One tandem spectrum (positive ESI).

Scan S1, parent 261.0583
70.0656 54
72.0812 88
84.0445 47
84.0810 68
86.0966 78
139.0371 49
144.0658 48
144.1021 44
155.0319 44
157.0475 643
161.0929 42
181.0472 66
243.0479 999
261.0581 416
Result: Ion C8H14NaO8+, likely [M+Na]+ of C8H14O8; structure open. Confidence 0.99. RT = 2.6 min.
Structure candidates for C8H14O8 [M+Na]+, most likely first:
  0.15 3-Deoxy-manno-oct-2-ulosonic acid, O=C(O)C1(O)CC(O)C(O)C(C(O)CO)O1
  0.09 CC(O)C(O)C(O)C(O)C(O)C(=O)C(=O)O (in silico)
  0.05 O=C(O)C1(O)CC(O)C(C(O)C(O)CO)O1
  0.71 other
Annotated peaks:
  261.0581 = C8H14NaO8+ (precursor)
  243.0479 = C8H12NaO7+ loss of H2O
  181.0472 = C7H10NaO4+ loss of CH4O4
  157.0475 = C5H10NaO4+
  155.0319 = C5H8NaO4+
  139.0371 = C5H8NaO3+

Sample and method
Source given for the study: Solanum lycopersicum
Mass spectrometer: Q Exactive
Study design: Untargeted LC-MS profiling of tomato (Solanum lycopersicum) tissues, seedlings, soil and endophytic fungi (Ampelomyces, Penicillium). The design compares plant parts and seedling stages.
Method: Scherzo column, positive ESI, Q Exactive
Extract: methanol-water (1:1)
Study: Tomato Endophyte Positive Mode
Keywords: Tomato, Endophyte
Accession: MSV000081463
